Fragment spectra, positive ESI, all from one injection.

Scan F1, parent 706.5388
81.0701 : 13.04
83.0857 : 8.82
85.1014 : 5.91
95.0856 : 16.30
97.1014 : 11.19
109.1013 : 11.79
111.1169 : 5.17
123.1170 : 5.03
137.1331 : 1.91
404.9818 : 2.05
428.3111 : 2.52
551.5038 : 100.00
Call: Ion formula C38H77NO8P+; adduct and structure open. Likely class: Glycerophospholipids. Elutes at 6.9 min.
Fragment ions: 81.0701 C6H9+; 83.0857 C6H11+; 85.1014 C6H13+; 95.0856 C7H11+; 97.1014 C7H13+; 109.1013 C8H13+; 111.1169 C8H15+; 123.1170 C9H15+; 551.5038 C35H67O4+

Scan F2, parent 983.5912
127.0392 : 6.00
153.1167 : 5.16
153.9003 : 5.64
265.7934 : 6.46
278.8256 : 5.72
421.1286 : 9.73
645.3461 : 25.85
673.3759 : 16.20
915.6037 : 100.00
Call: Unassigned. Elutes at 6.9 min.

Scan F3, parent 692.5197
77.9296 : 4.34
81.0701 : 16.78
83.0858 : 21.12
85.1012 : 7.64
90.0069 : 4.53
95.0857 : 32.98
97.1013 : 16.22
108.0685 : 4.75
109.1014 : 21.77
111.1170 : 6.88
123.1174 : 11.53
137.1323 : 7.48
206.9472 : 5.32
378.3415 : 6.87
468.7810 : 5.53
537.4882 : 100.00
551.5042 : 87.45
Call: Fragments are those of a phosphatidylethanolamine. Mass fits PE 32:0, C37H74NO8P, as [M+H]+. Sum composition; the individual chains are not resolved. Elutes at 6.9 min.
Fragment ions: 81.0701 C6H9+; 83.0858 C6H11+; 85.1012 C6H13+; 95.0857 C7H11+; 97.1013 C7H13+; 109.1014 C8H13+; 111.1170 C8H15+; 123.1174 C9H15+; 137.1323 C10H17+; 537.4882 C34H65O4+; 551.5042 C35H67O4+

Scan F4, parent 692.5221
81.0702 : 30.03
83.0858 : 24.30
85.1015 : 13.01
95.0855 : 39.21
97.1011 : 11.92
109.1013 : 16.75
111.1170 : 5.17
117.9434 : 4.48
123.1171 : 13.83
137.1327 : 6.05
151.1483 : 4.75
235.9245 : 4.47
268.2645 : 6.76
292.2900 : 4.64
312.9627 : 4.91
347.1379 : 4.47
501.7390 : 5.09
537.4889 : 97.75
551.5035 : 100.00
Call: PE 32:0, C37H74NO8P, [M+H]+; phosphatidylethanolamine by its class-specific fragments. Sum composition; the individual chains are not resolved. Elutes at 7.0 min.
Fragment ions: 81.0702 C6H9+; 83.0858 C6H11+; 85.1015 C6H13+; 95.0855 C7H11+; 97.1011 C7H13+; 109.1013 C8H13+; 111.1170 C8H15+; 123.1171 C9H15+; 137.1327 C10H17+; 151.1483 C11H19+; 268.2645 C17H34NO+; 537.4889 C34H65O4+; 551.5035 C35H67O4+

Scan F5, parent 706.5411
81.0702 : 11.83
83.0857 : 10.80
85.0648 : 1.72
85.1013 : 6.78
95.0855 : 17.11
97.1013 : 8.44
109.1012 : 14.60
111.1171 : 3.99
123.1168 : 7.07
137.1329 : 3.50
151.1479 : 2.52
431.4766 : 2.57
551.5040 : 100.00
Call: Ion formula C38H77NO8P+; adduct and structure open. Likely class: Glycerophospholipids. Elutes at 7.0 min.
Fragment ions: 81.0702 C6H9+; 83.0857 C6H11+; 85.1013 C6H13+; 95.0855 C7H11+; 97.1013 C7H13+; 109.1012 C8H13+; 123.1168 C9H15+; 551.5040 C35H67O4+

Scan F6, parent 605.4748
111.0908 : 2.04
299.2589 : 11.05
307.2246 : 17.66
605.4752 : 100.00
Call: Best ion formula, uncertain: C35H66NaO6+. Elutes at 7.0 min.
Fragment ions: 299.2589 C18H35O3+; 307.2246 C17H32NaO3+; 605.4752 C35H66NaO6+ precursor

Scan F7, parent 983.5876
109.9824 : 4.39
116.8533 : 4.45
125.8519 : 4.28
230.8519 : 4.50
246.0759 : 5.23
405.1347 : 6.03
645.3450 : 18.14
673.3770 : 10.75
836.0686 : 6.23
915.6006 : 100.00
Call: Unassigned. Elutes at 7.0 min.

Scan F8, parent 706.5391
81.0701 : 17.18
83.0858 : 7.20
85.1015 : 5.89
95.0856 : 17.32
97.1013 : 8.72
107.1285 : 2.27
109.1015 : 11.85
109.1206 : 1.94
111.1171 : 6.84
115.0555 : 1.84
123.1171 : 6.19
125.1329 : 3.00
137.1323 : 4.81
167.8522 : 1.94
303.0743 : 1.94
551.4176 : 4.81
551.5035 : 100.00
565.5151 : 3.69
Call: Ion formula C38H77NO8P+; adduct and structure open. Likely class: Glycerophospholipids. Elutes at 7.0 min.
Fragment ions: 81.0701 C6H9+; 83.0858 C6H11+; 85.1015 C6H13+; 95.0856 C7H11+; 97.1013 C7H13+; 109.1015 C8H13+; 111.1171 C8H15+; 123.1171 C9H15+; 137.1323 C10H17+; 551.5035 C35H67O4+

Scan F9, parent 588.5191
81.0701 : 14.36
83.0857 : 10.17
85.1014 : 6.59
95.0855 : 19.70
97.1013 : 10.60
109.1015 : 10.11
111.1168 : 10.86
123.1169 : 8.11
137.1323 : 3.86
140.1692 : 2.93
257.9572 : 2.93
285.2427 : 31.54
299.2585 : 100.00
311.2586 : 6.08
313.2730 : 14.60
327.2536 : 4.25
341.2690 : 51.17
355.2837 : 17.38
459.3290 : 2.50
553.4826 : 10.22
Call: Ion C34H70NO6+, likely [M+NH4]+ of C34H66O6; structure open. Elutes at 7.0 min.
Fragment ions: 81.0701 C6H9+; 83.0857 C6H11+; 85.1014 C6H13+; 95.0855 C7H11+; 97.1013 C7H13+; 109.1015 C8H13+; 111.1168 C8H15+; 123.1169 C9H15+; 285.2427 C17H33O3+; 299.2585 C18H35O3+; 311.2586 C19H35O3+; 313.2730 C19H37O3+; 553.4826 C34H65O5+

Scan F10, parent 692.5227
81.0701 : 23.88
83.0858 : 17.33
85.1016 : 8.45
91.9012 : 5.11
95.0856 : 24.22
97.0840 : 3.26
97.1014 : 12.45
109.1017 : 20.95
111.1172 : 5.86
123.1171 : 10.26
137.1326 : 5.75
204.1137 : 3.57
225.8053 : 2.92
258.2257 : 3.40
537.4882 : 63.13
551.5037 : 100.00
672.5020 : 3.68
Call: Fragments are those of a phosphatidylethanolamine. Mass fits PE 32:0, C37H74NO8P, as [M+H]+. Elutes at 7.0 min.
Fragment ions: 81.0701 C6H9+; 83.0858 C6H11+; 85.1016 C6H13+; 95.0856 C7H11+; 97.1014 C7H13+; 109.1017 C8H13+; 111.1172 C8H15+; 123.1171 C9H15+; 137.1326 C10H17+; 537.4882 C34H65O4+; 551.5037 C35H67O4+

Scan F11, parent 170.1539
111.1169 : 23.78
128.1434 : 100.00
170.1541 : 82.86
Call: Ion C10H20NO+, likely [M+H]+ of C10H19NO; structure open. Elutes at 7.1 min.
Fragment ions: 111.1169 C8H15+; 128.1434 C8H18N+; 170.1541 C10H20NO+ precursor

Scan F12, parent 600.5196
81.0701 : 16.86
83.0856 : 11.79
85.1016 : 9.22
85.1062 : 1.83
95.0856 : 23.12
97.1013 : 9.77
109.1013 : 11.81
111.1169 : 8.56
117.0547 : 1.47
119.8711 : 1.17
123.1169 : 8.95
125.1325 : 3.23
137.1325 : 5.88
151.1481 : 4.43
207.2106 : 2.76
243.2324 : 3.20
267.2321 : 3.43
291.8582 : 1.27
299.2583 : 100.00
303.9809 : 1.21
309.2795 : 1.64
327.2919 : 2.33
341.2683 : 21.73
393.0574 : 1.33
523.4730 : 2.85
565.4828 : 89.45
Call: Ion C35H70NO6+, likely [M+NH4]+ of C35H66O6; structure open. Likely class: Glycerolipids. Elutes at 7.1 min.
Fragment ions: 81.0701 C6H9+; 83.0856 C6H11+; 85.1016 C6H13+; 95.0856 C7H11+; 97.1013 C7H13+; 109.1013 C8H13+; 111.1169 C8H15+; 123.1169 C9H15+; 137.1325 C10H17+; 151.1481 C11H19+; 299.2583 C18H35O3+; 341.2683 C20H37O4+; 565.4828 C35H65O5+

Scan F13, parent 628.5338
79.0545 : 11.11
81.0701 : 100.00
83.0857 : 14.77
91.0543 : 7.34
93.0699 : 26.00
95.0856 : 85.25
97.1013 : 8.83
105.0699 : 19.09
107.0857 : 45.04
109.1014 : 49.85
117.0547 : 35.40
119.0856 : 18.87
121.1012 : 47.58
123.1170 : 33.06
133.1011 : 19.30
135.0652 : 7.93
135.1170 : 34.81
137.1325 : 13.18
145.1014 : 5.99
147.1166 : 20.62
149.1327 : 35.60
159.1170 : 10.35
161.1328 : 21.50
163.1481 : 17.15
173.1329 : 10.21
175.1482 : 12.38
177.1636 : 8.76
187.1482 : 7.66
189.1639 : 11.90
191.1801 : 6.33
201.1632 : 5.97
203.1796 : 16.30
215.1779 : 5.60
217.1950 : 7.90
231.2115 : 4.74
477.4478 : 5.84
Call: Ion C40H70NO4+, likely [M+NH4]+ of C40H66O4; structure open. Likely class: Prenol lipids. Elutes at 7.1 min.
Fragment ions: 79.0545 C6H7+; 81.0701 C6H9+; 83.0857 C6H11+; 91.0543 C7H7+; 93.0699 C7H9+; 95.0856 C7H11+; 97.1013 C7H13+; 105.0699 C8H9+; 107.0857 C8H11+; 109.1014 C8H13+; 117.0547 C5H9O3+; 119.0856 C9H11+; 121.1012 C9H13+; 123.1170 C9H15+; 133.1011 C10H13+; 135.0652 C5H11O4+; 135.1170 C10H15+; 137.1325 C10H17+; 145.1014 C11H13+; 147.1166 C11H15+; 149.1327 C11H17+; 159.1170 C12H15+; 161.1328 C12H17+; 163.1481 C12H19+; 173.1329 C13H17+; 175.1482 C13H19+; 177.1636 C13H21+; 187.1482 C14H19+; 189.1639 C14H21+; 191.1801 C14H23+; 201.1632 C15H21+; 203.1796 C15H23+; 217.1950 C16H25+; 231.2115 C17H27+; 477.4478 C35H57+

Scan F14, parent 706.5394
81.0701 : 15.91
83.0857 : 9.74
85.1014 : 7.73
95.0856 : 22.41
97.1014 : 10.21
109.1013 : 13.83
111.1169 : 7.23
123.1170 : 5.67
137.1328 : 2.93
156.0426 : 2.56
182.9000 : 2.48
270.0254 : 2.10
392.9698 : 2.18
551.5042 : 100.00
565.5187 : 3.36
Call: Ion formula C38H77NO8P+; adduct and structure open. Likely class: Glycerophospholipids. Elutes at 7.1 min.
Fragment ions: 81.0701 C6H9+; 83.0857 C6H11+; 85.1014 C6H13+; 95.0856 C7H11+; 97.1014 C7H13+; 109.1013 C8H13+; 111.1169 C8H15+; 123.1170 C9H15+; 551.5042 C35H67O4+

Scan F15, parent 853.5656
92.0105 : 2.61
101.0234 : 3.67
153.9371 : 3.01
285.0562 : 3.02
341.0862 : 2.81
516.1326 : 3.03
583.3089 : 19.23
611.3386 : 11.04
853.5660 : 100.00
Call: Unassigned. Elutes at 7.1 min.

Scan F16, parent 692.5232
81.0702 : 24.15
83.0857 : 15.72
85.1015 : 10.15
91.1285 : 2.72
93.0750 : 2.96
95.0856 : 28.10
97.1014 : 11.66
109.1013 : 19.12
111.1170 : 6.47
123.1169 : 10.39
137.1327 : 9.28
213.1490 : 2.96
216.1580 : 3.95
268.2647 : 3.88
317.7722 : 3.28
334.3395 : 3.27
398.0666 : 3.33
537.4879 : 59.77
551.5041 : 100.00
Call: Level 3: PE 32:0 | C37H74NO8P | [M+H]+. Elutes at 7.1 min.
Fragment ions: 81.0702 C6H9+; 83.0857 C6H11+; 85.1015 C6H13+; 95.0856 C7H11+; 97.1014 C7H13+; 109.1013 C8H13+; 111.1170 C8H15+; 123.1169 C9H15+; 137.1327 C10H17+; 537.4879 C34H65O4+; 551.5041 C35H67O4+

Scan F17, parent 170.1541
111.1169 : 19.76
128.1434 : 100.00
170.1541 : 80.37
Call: Ion C10H20NO+, likely [M+H]+ of C10H19NO; structure open. Elutes at 7.2 min.
Fragment ions: 111.1169 C8H15+; 128.1434 C8H18N+; 170.1541 C10H20NO+ precursor

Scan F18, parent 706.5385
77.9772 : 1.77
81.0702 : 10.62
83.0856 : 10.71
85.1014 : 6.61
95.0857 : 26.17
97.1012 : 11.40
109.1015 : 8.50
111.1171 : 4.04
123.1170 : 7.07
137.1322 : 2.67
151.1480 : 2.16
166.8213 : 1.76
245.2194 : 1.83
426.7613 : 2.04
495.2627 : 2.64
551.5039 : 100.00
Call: Ion formula C38H77NO8P+; adduct and structure open. Likely class: Glycerophospholipids. Elutes at 7.2 min.
Fragment ions: 81.0702 C6H9+; 83.0856 C6H11+; 85.1014 C6H13+; 95.0857 C7H11+; 97.1012 C7H13+; 109.1015 C8H13+; 111.1171 C8H15+; 123.1170 C9H15+; 551.5039 C35H67O4+

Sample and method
Sample origin: Bacillus subtilis
MS platform: Q Exactive
Study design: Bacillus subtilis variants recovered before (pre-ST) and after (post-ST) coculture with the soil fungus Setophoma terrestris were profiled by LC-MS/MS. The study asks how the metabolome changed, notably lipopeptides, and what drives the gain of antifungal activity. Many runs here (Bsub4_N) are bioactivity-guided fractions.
Data set: Bacillus-Fungus interaction IV
Keywords: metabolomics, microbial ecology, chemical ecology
